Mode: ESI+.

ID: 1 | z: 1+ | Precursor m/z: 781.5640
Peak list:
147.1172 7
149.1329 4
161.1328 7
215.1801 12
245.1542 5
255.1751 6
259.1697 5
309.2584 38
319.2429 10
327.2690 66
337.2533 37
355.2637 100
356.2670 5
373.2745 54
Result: Composition C48H77O8+; not identified further. Likely class: Steroids and steroid derivatives. Eluted at 17.2 min.
Peak formulas, by exact mass: 147.1172 C11H15+; 149.1329 C11H17+; 161.1328 C12H17+; 215.1801 C16H23+; 245.1542 C16H21O2+; 255.1751 C18H23O+; 259.1697 C17H23O2+; 309.2584 C23H33+; 319.2429 C24H31+; 327.2690 C23H35O+; 337.2533 C24H33O+; 355.2637 C24H35O2+; 373.2745 C24H37O3+

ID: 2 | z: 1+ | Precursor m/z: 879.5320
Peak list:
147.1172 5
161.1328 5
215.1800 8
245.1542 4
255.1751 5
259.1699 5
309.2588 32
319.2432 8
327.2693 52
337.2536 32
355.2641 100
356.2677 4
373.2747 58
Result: No confident match or formula. Eluted at 17.2 min.

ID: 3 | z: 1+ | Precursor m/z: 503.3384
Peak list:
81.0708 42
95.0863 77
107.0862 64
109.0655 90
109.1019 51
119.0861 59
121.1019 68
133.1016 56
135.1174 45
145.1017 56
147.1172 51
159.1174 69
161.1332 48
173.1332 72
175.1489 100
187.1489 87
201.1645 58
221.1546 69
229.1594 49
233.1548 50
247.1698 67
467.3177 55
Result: C30H47O6+; most likely C30H46O6 as [M+H]+. No structure assigned. Eluted at 17.2 min.
Peak formulas, by exact mass: 81.0708 C6H9+; 95.0863 C7H11+; 107.0862 C8H11+; 109.0655 C7H9O+; 109.1019 C8H13+; 119.0861 C9H11+; 121.1019 C9H13+; 133.1016 C10H13+; 135.1174 C10H15+; 145.1017 C11H13+; 147.1172 C11H15+; 159.1174 C12H15+; 161.1332 C12H17+; 173.1332 C13H17+; 175.1489 C13H19+; 187.1489 C14H19+; 201.1645 C15H21+; 221.1546 C14H21O2+; 229.1594 C16H21O+; 233.1548 C15H21O2+; 247.1698 C16H23O2+; 467.3177 C30H43O4+ loss of 2 H2O

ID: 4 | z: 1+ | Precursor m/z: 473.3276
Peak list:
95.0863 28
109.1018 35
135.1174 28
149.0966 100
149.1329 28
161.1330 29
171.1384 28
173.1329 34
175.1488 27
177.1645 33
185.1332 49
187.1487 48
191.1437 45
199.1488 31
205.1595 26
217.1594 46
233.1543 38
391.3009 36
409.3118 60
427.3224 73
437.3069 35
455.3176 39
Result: C29H45O5+; most likely C29H44O5 as [M+H]+. No structure assigned. Eluted at 17.3 min.
Peak formulas, by exact mass: 95.0863 C7H11+; 109.1018 C8H13+; 135.1174 C10H15+; 149.0966 C10H13O+; 149.1329 C11H17+; 161.1330 C12H17+; 171.1384 C10H19O2+; 173.1329 C13H17+; 175.1488 C13H19+; 177.1645 C13H21+; 185.1332 C14H17+; 187.1487 C14H19+; 191.1437 C13H19O+; 199.1488 C15H19+; 205.1595 C14H21O+; 217.1594 C15H21O+; 233.1543 C15H21O2+; 391.3009 C28H39O+ loss of CH6O4; 409.3118 C28H41O2+ loss of CH2O2 + H2O; 427.3224 C28H43O3+ loss of CH2O2; 437.3069 C29H41O3+ loss of 2 H2O; 455.3176 C29H43O4+ loss of H2O

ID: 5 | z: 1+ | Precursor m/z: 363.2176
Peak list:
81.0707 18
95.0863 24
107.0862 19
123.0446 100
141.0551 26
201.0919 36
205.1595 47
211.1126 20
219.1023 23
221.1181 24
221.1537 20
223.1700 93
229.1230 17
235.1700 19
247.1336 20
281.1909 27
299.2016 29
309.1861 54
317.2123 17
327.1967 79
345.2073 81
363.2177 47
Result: C21H31O5+; most likely C21H30O5 as [M+H]+. No structure assigned. Likely class: Prenol lipids. Eluted at 17.3 min.
Candidates for C21H30O5 [M+H]+, with the chance of each: 8% Tricycloalternarene K, CC(CCCC(C)C1=CCC2(C)OC3=C(CC12)C(=O)CCC3O)C(=O)O; 4% CC(CCCC(C)C1=CCC2(C)OC3=C(CC12)C(=O)C(O)CC3)C(=O)O; 3% CC(C=O)=CCCC(C)C1=CCC(C)(O)C1CC1=C(O)CCC(O)C1=O; 85% not listed
Peak formulas, by exact mass: 81.0707 C6H9+; 95.0863 C7H11+; 107.0862 C8H11+; 123.0446 C7H7O2+; 141.0551 C7H9O3+; 201.0919 C13H13O2+ loss of C8H18O3; 205.1595 C14H21O+ loss of C7H10O4; 219.1023 C13H15O3+ loss of C8H16O2; 221.1181 C13H17O3+ loss of C8H14O2; 223.1700 C14H23O2+ loss of C7H8O3; 229.1230 C15H17O2+ loss of C6H14O3; 235.1700 C15H23O2+ loss of C6H8O3; 247.1336 C15H19O3+ loss of C6H12O2; 281.1909 C20H25O+ loss of CH6O4; 299.2016 C20H27O2+ loss of CH2O2 + H2O; 309.1861 C21H25O2+ loss of 3 H2O; 317.2123 C20H29O3+ loss of CH2O2; 327.1967 C21H27O3+ loss of 2 H2O; 345.2073 C21H29O4+ loss of H2O; 363.2177 C21H31O5+ precursor

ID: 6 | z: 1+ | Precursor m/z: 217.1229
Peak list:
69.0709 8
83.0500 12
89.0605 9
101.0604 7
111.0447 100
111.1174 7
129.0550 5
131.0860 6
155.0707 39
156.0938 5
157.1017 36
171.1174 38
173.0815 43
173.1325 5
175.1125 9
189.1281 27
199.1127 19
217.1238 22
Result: Composition C14H17O2+; not identified further. Eluted at 17.3 min.
Peak formulas, by exact mass: 69.0709 C5H9+ loss of C9H8O2; 83.0500 C5H7O+ loss of C9H10O; 101.0604 C5H9O2+ loss of C9H8; 111.0447 C6H7O2+ loss of C8H10; 131.0860 C10H11+ loss of C4H6O2; 157.1017 C12H13+ loss of C2H4O2; 171.1174 C13H15+ loss of CH2O2; 173.1325 C13H17+ loss of CO2; 175.1125 C12H15O+ loss of C2H2O; 189.1281 C13H17O+ loss of CO; 199.1127 C14H15O+ loss of H2O; 217.1238 C14H17O2+ precursor

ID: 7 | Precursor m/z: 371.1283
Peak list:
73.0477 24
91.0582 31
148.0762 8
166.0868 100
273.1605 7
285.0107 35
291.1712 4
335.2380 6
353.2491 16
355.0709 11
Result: Unassigned. Eluted at 17.3 min.

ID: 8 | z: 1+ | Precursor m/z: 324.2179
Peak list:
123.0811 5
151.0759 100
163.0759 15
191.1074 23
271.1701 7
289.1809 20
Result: C18H30NO4+; most likely C18H26O4 as [M+NH4]+. No structure assigned. Eluted at 17.4 min.
Candidates for C18H26O4 [M+NH4]+, with the chance of each: 49% 5'-Carboxy-gamma-chromanol, Cc1c(O)cc2c(c1C)OC(C)(CCCC(C)C(=O)O)CC2; 51% not listed
Peak formulas, by exact mass: 123.0811 C8H11O+; 151.0759 C9H11O2+ loss of C9H19NO2; 163.0759 C10H11O2+ loss of C8H19NO2; 191.1074 C12H15O2+ loss of C6H15NO2; 271.1701 C18H23O2+ loss of 2 H2O + NH3; 289.1809 C18H25O3+ loss of H2O + NH3

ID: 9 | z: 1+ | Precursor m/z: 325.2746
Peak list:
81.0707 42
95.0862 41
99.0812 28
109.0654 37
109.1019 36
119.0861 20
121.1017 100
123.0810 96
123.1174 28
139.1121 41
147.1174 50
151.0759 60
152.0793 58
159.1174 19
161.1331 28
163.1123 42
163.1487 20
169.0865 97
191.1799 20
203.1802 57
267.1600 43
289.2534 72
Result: Composition C20H37O3+; not identified further. Eluted at 17.4 min.
Peak formulas, by exact mass: 81.0707 C6H9+; 95.0862 C7H11+; 99.0812 C6H11O+; 109.0654 C7H9O+; 109.1019 C8H13+; 119.0861 C9H11+; 121.1017 C9H13+; 123.0810 C8H11O+; 123.1174 C9H15+; 139.1121 C9H15O+ loss of C11H22O2; 147.1174 C11H15+ loss of C9H22O3; 151.0759 C9H11O2+ loss of C11H26O; 159.1174 C12H15+ loss of C8H22O3; 161.1331 C12H17+ loss of C8H20O3; 163.1123 C11H15O+ loss of C9H22O2; 163.1487 C12H19+ loss of C8H18O3; 169.0865 C9H13O3+ loss of C11H24; 191.1799 C14H23+ loss of C6H14O3; 289.2534 C20H33O+ loss of 2 H2O

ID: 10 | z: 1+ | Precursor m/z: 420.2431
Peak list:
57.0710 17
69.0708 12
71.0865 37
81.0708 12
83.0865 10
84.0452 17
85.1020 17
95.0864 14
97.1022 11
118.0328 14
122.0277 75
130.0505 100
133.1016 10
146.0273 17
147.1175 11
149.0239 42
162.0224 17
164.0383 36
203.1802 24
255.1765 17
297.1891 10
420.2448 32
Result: C20H38NO6S+; most likely C20H37NO6S as [M+H]+. No structure assigned. Likely class: Carboxylic acids and derivatives. Eluted at 17.4 min.
Peak formulas, by exact mass: 57.0710 C4H9+; 69.0708 C5H9+; 71.0865 C5H11+; 81.0708 C6H9+; 83.0865 C6H11+; 84.0452 C4H6NO+; 85.1020 C6H13+; 95.0864 C7H11+; 97.1022 C7H13+; 118.0328 C4H8NOS+; 122.0277 C3H8NO2S+; 130.0505 C5H8NO3+; 133.1016 C10H13+; 146.0273 C5H8NO2S+; 147.1175 C11H15+; 149.0239 C8H5O3+; 162.0224 C5H8NO3S+; 164.0383 C5H10NO3S+; 203.1802 C15H23+; 255.1765 C18H23O+ loss of C2H15NO5S; 297.1891 C17H29O2S+ loss of C3H9NO4; 420.2448 C20H38NO6S+ precursor

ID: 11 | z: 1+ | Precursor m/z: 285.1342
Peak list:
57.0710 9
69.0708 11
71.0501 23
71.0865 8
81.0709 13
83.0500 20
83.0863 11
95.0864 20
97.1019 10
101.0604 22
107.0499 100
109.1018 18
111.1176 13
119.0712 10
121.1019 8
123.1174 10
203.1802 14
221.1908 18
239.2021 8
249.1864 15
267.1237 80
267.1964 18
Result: Composition C14H21O6+; not identified further. Likely class: Fatty Acyls. Eluted at 17.4 min.
Peak formulas, by exact mass: 57.0710 C4H9+; 69.0708 C5H9+; 71.0501 C4H7O+; 71.0865 C5H11+; 81.0709 C6H9+; 83.0500 C5H7O+; 83.0863 C6H11+; 95.0864 C7H11+ loss of C7H10O6; 97.1019 C7H13+ loss of C7H8O6; 101.0604 C5H9O2+ loss of C9H12O4; 107.0499 C7H7O+ loss of C7H14O5; 109.1018 C8H13+ loss of C6H8O6; 111.1176 C8H15+ loss of C6H6O6; 119.0712 C5H11O3+ loss of C9H10O3; 121.1019 C9H13+ loss of C5H8O6; 123.1174 C9H15+ loss of C5H6O6; 267.1237 C14H19O5+ loss of H2O

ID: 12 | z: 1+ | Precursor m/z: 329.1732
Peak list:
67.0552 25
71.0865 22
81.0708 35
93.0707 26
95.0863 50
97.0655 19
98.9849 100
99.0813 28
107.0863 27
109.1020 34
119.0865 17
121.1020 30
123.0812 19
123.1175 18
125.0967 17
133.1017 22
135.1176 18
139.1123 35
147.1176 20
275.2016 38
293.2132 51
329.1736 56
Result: C18H26NaO4+; most likely C18H26O4 as [M+Na]+. No structure assigned. Another ion of the same compound would help confirm this. Eluted at 17.4 min.
Peak formulas, by exact mass: 67.0552 C5H7+; 71.0865 C5H11+; 81.0708 C6H9+; 93.0707 C7H9+; 95.0863 C7H11+; 97.0655 C6H9O+; 99.0813 C6H11O+; 107.0863 C8H11+; 109.1020 C8H13+; 119.0865 C9H11+; 121.1020 C9H13+; 123.0812 C8H11O+; 123.1175 C9H15+; 125.0967 C8H13O+; 133.1017 C10H13+ loss of C8H13NaO4; 135.1176 C10H15+ loss of C8H11NaO4; 139.1123 C9H15O+ loss of C9H11NaO3; 147.1176 C11H15+ loss of C7H11NaO4; 329.1736 C18H26NaO4+ precursor

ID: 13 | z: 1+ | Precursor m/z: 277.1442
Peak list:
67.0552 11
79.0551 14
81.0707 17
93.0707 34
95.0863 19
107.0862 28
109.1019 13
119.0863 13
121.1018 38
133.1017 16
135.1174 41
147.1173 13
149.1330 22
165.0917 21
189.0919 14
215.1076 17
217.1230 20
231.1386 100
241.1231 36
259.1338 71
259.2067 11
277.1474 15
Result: Composition C16H21O4+; not identified further. Eluted at 17.4 min.
Candidates, with the chance of each: 11% CC1=C(C)C(=O)C(CCC2(C)CCC(=O)O2)=C(C)C1=O as [M+H]+; 7% CC(=CCC1=C(C)C(=O)C(C)=C(C)C1=O)CCC(=O)O as [M+H]+; 6% Tocopheronic acid, CC1=C(C)C(=O)C(CCC(C)(O)CCC(=O)O)=C(C)C1=O as [M+H-H2O]+; 76% not listed
Peak formulas, by exact mass: 67.0552 C5H7+; 79.0551 C6H7+ loss of C10H14O4; 81.0707 C6H9+ loss of C10H12O4; 93.0707 C7H9+ loss of C9H12O4; 95.0863 C7H11+ loss of C9H10O4; 107.0862 C8H11+ loss of C8H10O4; 109.1019 C8H13+ loss of C8H8O4; 119.0863 C9H11+ loss of C7H10O4; 121.1018 C9H13+ loss of C7H8O4; 133.1017 C10H13+ loss of C6H8O4; 135.1174 C10H15+ loss of C6H6O4; 147.1173 C11H15+ loss of C5H6O4; 149.1330 C11H17+ loss of C5H4O4; 165.0917 C10H13O2+ loss of C6H8O2; 189.0919 C12H13O2+ loss of C4H8O2; 215.1076 C14H15O2+ loss of C2H6O2; 217.1230 C14H17O2+ loss of C2H4O2; 231.1386 C15H19O2+ loss of CH2O2; 241.1231 C16H17O2+ loss of 2 H2O; 259.1338 C16H19O3+ loss of H2O; 277.1474 C16H21O4+ precursor

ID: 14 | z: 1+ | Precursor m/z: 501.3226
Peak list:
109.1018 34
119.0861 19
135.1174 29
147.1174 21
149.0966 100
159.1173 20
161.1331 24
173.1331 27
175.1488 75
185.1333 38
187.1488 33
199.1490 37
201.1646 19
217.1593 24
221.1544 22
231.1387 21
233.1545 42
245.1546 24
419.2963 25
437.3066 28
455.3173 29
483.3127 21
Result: Composition C30H45O6+; not identified further. Likely class: Prenol lipids. Eluted at 17.4 min.
Peak formulas, by exact mass: 109.1018 C8H13+; 119.0861 C9H11+; 135.1174 C10H15+; 147.1174 C11H15+; 149.0966 C10H13O+; 159.1173 C12H15+; 161.1331 C12H17+; 173.1331 C13H17+; 175.1488 C13H19+; 185.1333 C14H17+; 187.1488 C14H19+; 199.1490 C15H19+; 201.1646 C15H21+; 217.1593 C15H21O+; 221.1544 C14H21O2+; 231.1387 C15H19O2+; 233.1545 C15H21O2+; 245.1546 C16H21O2+; 419.2963 C29H39O2+ loss of CH6O4; 437.3066 C29H41O3+ loss of CH2O2 + H2O; 455.3173 C29H43O4+ loss of CH2O2; 483.3127 C30H43O5+ loss of H2O

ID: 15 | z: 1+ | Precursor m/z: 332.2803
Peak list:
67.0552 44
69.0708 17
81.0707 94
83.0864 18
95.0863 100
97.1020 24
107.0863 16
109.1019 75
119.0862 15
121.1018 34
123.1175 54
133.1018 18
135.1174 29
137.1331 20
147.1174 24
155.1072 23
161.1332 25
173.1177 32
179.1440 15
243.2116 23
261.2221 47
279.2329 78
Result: C18H38NO4+; most likely C18H34O4 as [M+NH4]+. No structure assigned. Eluted at 17.4 min.
Peak formulas, by exact mass: 67.0552 C5H7+; 69.0708 C5H9+; 81.0707 C6H9+; 83.0864 C6H11+; 95.0863 C7H11+; 97.1020 C7H13+; 107.0863 C8H11+; 109.1019 C8H13+; 119.0862 C9H11+; 121.1018 C9H13+; 123.1175 C9H15+; 133.1018 C10H13+ loss of C8H25NO4; 135.1174 C10H15+ loss of C8H23NO4; 137.1331 C10H17+ loss of C8H21NO4; 147.1174 C11H15+ loss of C7H23NO4; 155.1072 C9H15O2+ loss of C9H23NO2; 161.1332 C12H17+ loss of C6H21NO4; 173.1177 C9H17O3+ loss of C9H21NO; 179.1440 C12H19O+ loss of C6H19NO3; 243.2116 C18H27+ loss of H11NO4; 261.2221 C18H29O+ loss of H9NO3; 279.2329 C18H31O2+ loss of 2 H2O + NH3

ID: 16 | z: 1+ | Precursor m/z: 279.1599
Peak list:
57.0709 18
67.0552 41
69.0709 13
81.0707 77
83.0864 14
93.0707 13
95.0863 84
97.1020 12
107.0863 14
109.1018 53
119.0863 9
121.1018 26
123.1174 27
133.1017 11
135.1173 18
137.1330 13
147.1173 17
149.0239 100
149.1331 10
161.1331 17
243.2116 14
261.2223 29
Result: C16H23O4+; most likely C16H22O4 as [M+H]+. No structure assigned. Eluted at 17.4 min.
Peak formulas, by exact mass: 57.0709 C4H9+; 67.0552 C5H7+; 69.0709 C5H9+; 81.0707 C6H9+ loss of C10H14O4; 83.0864 C6H11+ loss of C10H12O4; 93.0707 C7H9+ loss of C9H14O4; 95.0863 C7H11+ loss of C9H12O4; 97.1020 C7H13+ loss of C9H10O4; 107.0863 C8H11+ loss of C8H12O4; 109.1018 C8H13+ loss of C8H10O4; 119.0863 C9H11+ loss of C7H12O4; 121.1018 C9H13+ loss of C7H10O4; 123.1174 C9H15+ loss of C7H8O4; 133.1017 C10H13+ loss of C6H10O4; 135.1173 C10H15+ loss of C6H8O4; 137.1330 C10H17+ loss of C6H6O4; 147.1173 C11H15+ loss of C5H8O4; 149.0239 C8H5O3+ loss of C8H18O; 149.1331 C11H17+ loss of C5H6O4; 161.1331 C12H17+ loss of C4H6O4

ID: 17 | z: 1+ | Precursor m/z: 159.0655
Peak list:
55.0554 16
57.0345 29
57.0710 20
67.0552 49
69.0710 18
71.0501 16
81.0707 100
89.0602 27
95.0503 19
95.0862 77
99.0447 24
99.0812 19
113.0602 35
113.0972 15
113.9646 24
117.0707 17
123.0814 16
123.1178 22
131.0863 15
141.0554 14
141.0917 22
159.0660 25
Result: C7H11O4+; most likely C7H10O4 as [M+H]+. No structure assigned. Eluted at 17.5 min.
Peak formulas, by exact mass: 55.0554 C4H7+ loss of C3H4O4; 57.0345 C3H5O+ loss of C4H6O3; 57.0710 C4H9+ loss of C3H2O4; 67.0552 C5H7+ loss of C2H4O4; 69.0710 C5H9+ loss of C2H2O4; 71.0501 C4H7O+ loss of C3H4O3; 81.0707 C6H9+ loss of CH2O4; 89.0602 C4H9O2+ loss of C3H2O2; 95.0503 C6H7O+ loss of CH2O2 + H2O; 99.0447 C5H7O2+ loss of C2H4O2; 113.0602 C6H9O2+ loss of CH2O2; 141.0554 C7H9O3+ loss of H2O; 159.0660 C7H11O4+ precursor

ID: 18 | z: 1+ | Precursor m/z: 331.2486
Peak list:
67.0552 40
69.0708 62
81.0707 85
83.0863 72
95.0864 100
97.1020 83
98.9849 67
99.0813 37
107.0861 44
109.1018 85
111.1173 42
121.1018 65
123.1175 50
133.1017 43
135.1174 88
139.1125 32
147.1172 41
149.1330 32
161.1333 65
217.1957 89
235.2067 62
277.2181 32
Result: C18H35O5+; most likely C18H34O5 as [M+H]+. No structure assigned. Eluted at 17.5 min.
Peak formulas, by exact mass: 67.0552 C5H7+; 69.0708 C5H9+; 81.0707 C6H9+; 83.0863 C6H11+; 95.0864 C7H11+; 97.1020 C7H13+; 99.0813 C6H11O+; 107.0861 C8H11+; 109.1018 C8H13+; 111.1173 C8H15+; 121.1018 C9H13+; 123.1175 C9H15+; 133.1017 C10H13+ loss of C8H22O5; 135.1174 C10H15+ loss of C8H20O5; 139.1125 C9H15O+ loss of C9H20O4; 147.1172 C11H15+ loss of C7H20O5; 149.1330 C11H17+ loss of C7H18O5; 161.1333 C12H17+ loss of C6H18O5; 217.1957 C16H25+ loss of C2H10O5; 235.2067 C16H27O+ loss of C2H8O4; 277.2181 C18H29O2+ loss of 3 H2O

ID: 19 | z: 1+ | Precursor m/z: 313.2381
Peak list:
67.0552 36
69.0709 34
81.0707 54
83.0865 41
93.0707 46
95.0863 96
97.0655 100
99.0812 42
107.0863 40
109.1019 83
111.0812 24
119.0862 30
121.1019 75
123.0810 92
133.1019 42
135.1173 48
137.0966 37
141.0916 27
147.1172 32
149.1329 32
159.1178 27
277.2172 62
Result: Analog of FA 18:3;O; mass difference +18.0106, +H2O. That gives C18H33O4+. Suggests water added: a hydrated form, or a less dehydrated ion of the same compound. The formula is firmer than the structure. Eluted at 17.5 min.
Peak formulas, by exact mass: 67.0552 C5H7+; 69.0709 C5H9+; 81.0707 C6H9+; 83.0865 C6H11+; 93.0707 C7H9+; 95.0863 C7H11+; 97.0655 C6H9O+; 99.0812 C6H11O+; 107.0863 C8H11+; 109.1019 C8H13+; 111.0812 C7H11O+; 119.0862 C9H11+ loss of C9H22O4; 121.1019 C9H13+ loss of C9H20O4; 123.0810 C8H11O+ loss of C10H22O3; 133.1019 C10H13+ loss of C8H20O4; 135.1173 C10H15+ loss of C8H18O4; 137.0966 C9H13O+ loss of C9H20O3; 141.0916 C8H13O2+ loss of C10H20O2; 147.1172 C11H15+ loss of C7H18O4; 149.1329 C11H17+ loss of C7H16O4; 159.1178 C12H15+ loss of C6H18O4; 277.2172 C18H29O2+ loss of 2 H2O

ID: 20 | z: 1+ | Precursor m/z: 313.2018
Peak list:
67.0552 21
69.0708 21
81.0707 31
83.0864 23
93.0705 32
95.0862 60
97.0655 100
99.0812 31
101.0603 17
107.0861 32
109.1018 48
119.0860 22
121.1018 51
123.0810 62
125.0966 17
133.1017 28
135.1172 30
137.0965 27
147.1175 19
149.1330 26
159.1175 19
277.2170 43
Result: Composition C17H29O5+; not identified further. Another ion of the same compound would help confirm this. Eluted at 17.5 min.
Peak formulas, by exact mass: 67.0552 C5H7+; 69.0708 C5H9+; 81.0707 C6H9+; 83.0864 C6H11+; 93.0705 C7H9+; 95.0862 C7H11+; 97.0655 C6H9O+; 99.0812 C6H11O+; 101.0603 C5H9O2+; 107.0861 C8H11+; 109.1018 C8H13+; 119.0860 C9H11+ loss of C8H18O5; 121.1018 C9H13+ loss of C8H16O5; 123.0810 C8H11O+ loss of C9H18O4; 125.0966 C8H13O+ loss of C9H16O4; 133.1017 C10H13+ loss of C7H16O5; 135.1172 C10H15+ loss of C7H14O5; 137.0965 C9H13O+ loss of C8H16O4; 147.1175 C11H15+ loss of C6H14O5; 149.1330 C11H17+ loss of C6H12O5; 159.1175 C12H15+ loss of C5H14O5

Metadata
Source: Mus musculus
Acquired on: Q-Exactive
Study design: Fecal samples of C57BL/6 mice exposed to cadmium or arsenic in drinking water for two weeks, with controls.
Time: 2 weeks exposure
Medium: drinking water
Strain: C57BL/6
Material: feces
Method: nanoLC Q-Exactive positive DDA
Study: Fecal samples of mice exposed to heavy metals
Keywords: C57BL/6, heavy metal exposure, gut microbiome, gut metabolites
